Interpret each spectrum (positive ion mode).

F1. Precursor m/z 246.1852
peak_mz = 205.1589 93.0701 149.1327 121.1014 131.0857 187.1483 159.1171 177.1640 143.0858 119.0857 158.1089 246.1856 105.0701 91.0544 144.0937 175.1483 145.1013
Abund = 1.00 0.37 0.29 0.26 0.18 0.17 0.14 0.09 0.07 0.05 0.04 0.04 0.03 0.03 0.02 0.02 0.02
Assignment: The ion is C16H24NO+. Confidence 0.93. Elutes at 17.2 min.
Peak formulas, by exact mass: 93.0701 C7H9+; 119.0857 C9H11+; 121.1014 C9H13+; 131.0857 C10H11+; 143.0858 C11H11+; 149.1327 C11H17+ loss of C5H7NO; 159.1171 C12H15+ loss of C4H9NO; 177.1640 C13H21+ loss of C3H3NO; 187.1483 C14H19+ loss of C2H5NO; 205.1589 C14H21O+ loss of C2H3N; 246.1856 C16H24NO+ (precursor)

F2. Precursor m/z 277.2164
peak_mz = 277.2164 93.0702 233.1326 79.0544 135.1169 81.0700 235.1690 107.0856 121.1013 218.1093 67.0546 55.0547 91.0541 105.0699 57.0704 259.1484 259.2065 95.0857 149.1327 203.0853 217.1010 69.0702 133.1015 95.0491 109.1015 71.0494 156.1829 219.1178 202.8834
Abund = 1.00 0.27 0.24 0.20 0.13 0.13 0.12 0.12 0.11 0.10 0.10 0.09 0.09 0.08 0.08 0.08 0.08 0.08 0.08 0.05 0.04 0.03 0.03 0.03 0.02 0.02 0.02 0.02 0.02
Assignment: The ion is C18H29O2+. Confidence 1.00. Elutes at 17.2 min.
Peak formulas, by exact mass: 55.0547 C4H7+; 57.0704 C4H9+; 67.0546 C5H7+; 69.0702 C5H9+; 71.0494 C4H7O+; 79.0544 C6H7+; 81.0700 C6H9+; 91.0541 C7H7+; 93.0702 C7H9+; 95.0491 C6H7O+; 95.0857 C7H11+; 105.0699 C8H9+; 107.0856 C8H11+; 109.1015 C8H13+; 121.1013 C9H13+; 133.1015 C10H13+; 135.1169 C10H15+; 149.1327 C11H17+; 235.1690 C15H23O2+ loss of C3H6; 259.2065 C18H27O+ loss of H2O; 277.2164 C18H29O2+ (precursor)

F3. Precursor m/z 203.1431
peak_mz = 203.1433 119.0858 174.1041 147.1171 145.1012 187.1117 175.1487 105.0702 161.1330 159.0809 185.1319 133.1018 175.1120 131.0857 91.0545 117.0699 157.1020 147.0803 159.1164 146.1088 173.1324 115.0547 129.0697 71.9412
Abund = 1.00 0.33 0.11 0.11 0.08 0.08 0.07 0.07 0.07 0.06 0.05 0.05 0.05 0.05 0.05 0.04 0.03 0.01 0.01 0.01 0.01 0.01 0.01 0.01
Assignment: The ion is C14H19O+. Confidence 1.00. Elutes at 17.3 min.
Peak formulas, by exact mass: 91.0545 C7H7+; 105.0702 C8H9+ loss of C6H10O; 117.0699 C9H9+ loss of C5H10O; 119.0858 C9H11+ loss of C5H8O; 131.0857 C10H11+ loss of C4H8O; 133.1018 C10H13+ loss of C4H6O; 145.1012 C11H13+ loss of C3H6O; 147.0803 C10H11O+ loss of C4H8; 147.1171 C11H15+ loss of C3H4O; 157.1020 C12H13+ loss of C2H6O; 159.0809 C11H11O+ loss of C3H8; 159.1164 C12H15+ loss of C2H4O; 161.1330 C12H17+ loss of C2H2O; 174.1041 C12H14O+•; 175.1120 C12H15O+ loss of C2H4; 175.1487 C13H19+ loss of CO; 185.1319 C14H17+ loss of H2O; 187.1117 C13H15O+ loss of CH4; 203.1433 C14H19O+ (precursor)

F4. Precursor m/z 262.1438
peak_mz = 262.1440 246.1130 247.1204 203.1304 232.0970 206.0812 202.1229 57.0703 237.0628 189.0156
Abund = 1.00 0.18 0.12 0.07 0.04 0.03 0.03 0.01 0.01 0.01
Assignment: C15H20NO3+; most likely C15H19NO3 as [M+H]+. No structure assigned. Class: Benzoxazoles. Confidence 0.96. Elutes at 17.2 min.
Peak formulas, by exact mass: 57.0703 C4H9+; 202.1229 C13H16NO+ loss of C2H4O2; 203.1304 C13H17NO+•; 206.0812 C11H12NO3+ loss of C4H8; 232.0970 C13H14NO3+ loss of C2H6; 246.1130 C14H16NO3+ loss of CH4; 247.1204 C14H17NO3+•; 262.1440 C15H20NO3+ (precursor)

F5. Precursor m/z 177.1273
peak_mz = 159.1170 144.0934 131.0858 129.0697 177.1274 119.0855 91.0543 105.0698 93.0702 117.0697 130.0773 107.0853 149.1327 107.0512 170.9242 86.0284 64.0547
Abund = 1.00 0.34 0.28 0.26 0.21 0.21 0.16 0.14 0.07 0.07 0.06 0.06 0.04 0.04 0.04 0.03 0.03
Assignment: C12H17O+; most likely C12H16O as [M+H]+. No structure assigned. Confidence 0.72. Elutes at 17.1 min.
Peak formulas, by exact mass: 91.0543 C7H7+ loss of C5H10O; 93.0702 C7H9+ loss of C5H8O; 105.0698 C8H9+ loss of C4H8O; 107.0853 C8H11+ loss of C4H6O; 117.0697 C9H9+ loss of C3H8O; 119.0855 C9H11+ loss of C3H6O; 129.0697 C10H9+ loss of C2H8O; 131.0858 C10H11+ loss of C2H6O; 144.0934 C11H12+•; 149.1327 C11H17+ loss of CO; 159.1170 C12H15+ loss of H2O; 177.1274 C12H17O+ (precursor)

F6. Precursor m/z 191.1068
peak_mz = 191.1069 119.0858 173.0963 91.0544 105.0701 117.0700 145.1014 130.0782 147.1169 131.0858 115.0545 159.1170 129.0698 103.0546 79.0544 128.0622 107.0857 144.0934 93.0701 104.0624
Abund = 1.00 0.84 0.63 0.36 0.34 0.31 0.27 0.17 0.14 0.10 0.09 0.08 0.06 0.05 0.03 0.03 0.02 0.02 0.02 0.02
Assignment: C12H15O2+; most likely C12H14O2 as [M+H]+. No structure assigned. Confidence 0.85. Elutes at 17.2 min.
Peak formulas, by exact mass: 91.0544 C7H7+; 103.0546 C8H7+ loss of C4H8O2; 105.0701 C8H9+ loss of C4H6O2; 115.0545 C9H7+ loss of C3H8O2; 117.0700 C9H9+ loss of C3H6O2; 119.0858 C9H11+ loss of C3H4O2; 129.0698 C10H9+ loss of C2H6O2; 130.0782 C10H10+•; 131.0858 C10H11+ loss of C2H4O2; 145.1014 C11H13+ loss of CH2O2; 147.1169 C11H15+ loss of CO2; 173.0963 C12H13O+ loss of H2O; 191.1069 C12H15O2+ (precursor)

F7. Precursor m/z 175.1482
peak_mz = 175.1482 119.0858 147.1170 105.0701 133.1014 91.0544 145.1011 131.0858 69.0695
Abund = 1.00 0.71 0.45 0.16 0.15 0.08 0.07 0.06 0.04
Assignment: The ion is C13H19+. Confidence 1.00. Elutes at 17.2 min.
Peak formulas, by exact mass: 69.0695 C5H9+; 91.0544 C7H7+ loss of C6H12; 105.0701 C8H9+ loss of C5H10; 119.0858 C9H11+ loss of C4H8; 131.0858 C10H11+ loss of C3H8; 133.1014 C10H13+ loss of C3H6; 145.1011 C11H13+ loss of C2H6; 147.1170 C11H15+ loss of C2H4; 175.1482 C13H19+ (precursor)

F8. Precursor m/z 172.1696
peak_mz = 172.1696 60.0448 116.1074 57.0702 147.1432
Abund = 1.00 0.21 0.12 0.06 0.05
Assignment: C10H22NO+; most likely C10H21NO as [M+H]+. No structure assigned. Confidence 0.94. Elutes at 17.1 min.
Structure candidates for C10H21NO [M+H]+, most likely first: N,N-Dibutylacetamide, CCCCN(CCCC)C(C)=O, p=0.11; N,N-di(butan-2-yl)acetamide, CCC(C)N(C(C)=O)C(C)CC, p=0.03; none of these, p=0.86
Peak formulas, by exact mass: 57.0702 C4H9+; 60.0448 C2H6NO+; 116.1074 C6H14NO+ loss of C4H8; 172.1696 C10H22NO+ (precursor)

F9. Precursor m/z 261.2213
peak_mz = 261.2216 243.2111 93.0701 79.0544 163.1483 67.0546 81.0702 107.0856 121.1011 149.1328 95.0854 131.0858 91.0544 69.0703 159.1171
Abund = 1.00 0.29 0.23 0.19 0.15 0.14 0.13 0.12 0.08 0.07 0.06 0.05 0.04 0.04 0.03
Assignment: The ion is C18H29O+. Confidence 1.00. Elutes at 17.4 min.
Peak formulas, by exact mass: 67.0546 C5H7+; 69.0703 C5H9+; 79.0544 C6H7+; 81.0702 C6H9+; 91.0544 C7H7+; 93.0701 C7H9+; 95.0854 C7H11+; 107.0856 C8H11+; 121.1011 C9H13+; 131.0858 C10H11+; 149.1328 C11H17+; 159.1171 C12H15+; 163.1483 C12H19+ loss of C6H10O; 243.2111 C18H27+ loss of H2O; 261.2216 C18H29O+ (precursor)

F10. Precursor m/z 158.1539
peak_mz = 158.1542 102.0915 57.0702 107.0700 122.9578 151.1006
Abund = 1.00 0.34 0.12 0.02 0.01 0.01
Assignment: C9H20NO+; most likely C9H19NO as [M+H]+. No structure assigned. Confidence 0.93. Elutes at 17.1 min.
Structure candidates for C9H19NO [M+H]+, most likely first: N,N-dibutylformamide, CCCCN(C=O)CCCC, p=0.24; N-tert-butyl-2,2-dimethylpropanamide, CC(C)(C)NC(=O)C(C)(C)C, p=0.06; none of these, p=0.70
Peak formulas, by exact mass: 57.0702 C4H9+; 102.0915 C5H12NO+ loss of C4H8; 158.1542 C9H20NO+ (precursor)

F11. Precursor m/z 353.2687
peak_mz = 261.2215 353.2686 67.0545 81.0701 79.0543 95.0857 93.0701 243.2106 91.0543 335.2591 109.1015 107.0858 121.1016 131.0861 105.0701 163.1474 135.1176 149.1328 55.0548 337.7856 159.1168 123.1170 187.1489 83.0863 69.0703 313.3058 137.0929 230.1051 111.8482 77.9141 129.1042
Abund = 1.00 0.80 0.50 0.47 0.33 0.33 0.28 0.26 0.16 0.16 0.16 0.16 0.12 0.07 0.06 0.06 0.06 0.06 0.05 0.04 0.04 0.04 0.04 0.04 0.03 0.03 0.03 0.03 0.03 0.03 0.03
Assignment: The ion is C21H37O4+. Confidence 1.00. Elutes at 17.4 min.
Peak formulas, by exact mass: 55.0548 C4H7+; 67.0545 C5H7+; 79.0543 C6H7+; 81.0701 C6H9+; 91.0543 C7H7+; 93.0701 C7H9+; 95.0857 C7H11+; 105.0701 C8H9+; 107.0858 C8H11+; 109.1015 C8H13+; 121.1016 C9H13+; 131.0861 C10H11+; 135.1176 C10H15+; 149.1328 C11H17+; 163.1474 C12H19+; 243.2106 C18H27+; 261.2215 C18H29O+ loss of C3H8O3; 335.2591 C21H35O3+ loss of H2O; 353.2686 C21H37O4+ (precursor)

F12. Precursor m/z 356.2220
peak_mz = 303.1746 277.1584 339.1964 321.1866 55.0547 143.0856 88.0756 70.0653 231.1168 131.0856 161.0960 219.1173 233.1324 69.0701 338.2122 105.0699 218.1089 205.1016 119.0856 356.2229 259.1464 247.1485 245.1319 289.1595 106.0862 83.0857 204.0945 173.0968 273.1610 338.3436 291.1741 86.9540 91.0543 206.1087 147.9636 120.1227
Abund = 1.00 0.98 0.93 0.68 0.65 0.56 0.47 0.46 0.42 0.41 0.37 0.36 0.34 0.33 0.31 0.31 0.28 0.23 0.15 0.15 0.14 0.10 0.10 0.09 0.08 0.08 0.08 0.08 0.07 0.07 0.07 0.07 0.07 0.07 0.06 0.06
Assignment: The ion is C22H30NO3+. Confidence 0.98. Elutes at 17.3 min.
Peak formulas, by exact mass: 55.0547 C4H7+; 69.0701 C5H9+; 83.0857 C6H11+; 91.0543 C7H7+; 105.0699 C8H9+; 119.0856 C9H11+; 131.0856 C10H11+; 143.0856 C11H11+; 161.0960 C11H13O+; 173.0968 C12H13O+; 247.1485 C19H19+; 277.1584 C20H21O+ loss of C2H9NO2; 289.1595 C21H21O+ loss of CH9NO2; 291.1741 C21H23O+ loss of CH7NO2; 303.1746 C22H23O+ loss of 2 H2O + NH3; 338.2122 C22H28NO2+ loss of H2O; 339.1964 C22H27O3+ loss of NH3; 356.2229 C22H30NO3+ (precursor)

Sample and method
Organism or sample type: Camellia sinensis
MS platform: Thermo Q-Exactive Focus
Time: 6 years storage
Material: dark tea leaves
Treatment: Pu-erh tea
Factory: Yunnan Menghai Tea Factory
Study: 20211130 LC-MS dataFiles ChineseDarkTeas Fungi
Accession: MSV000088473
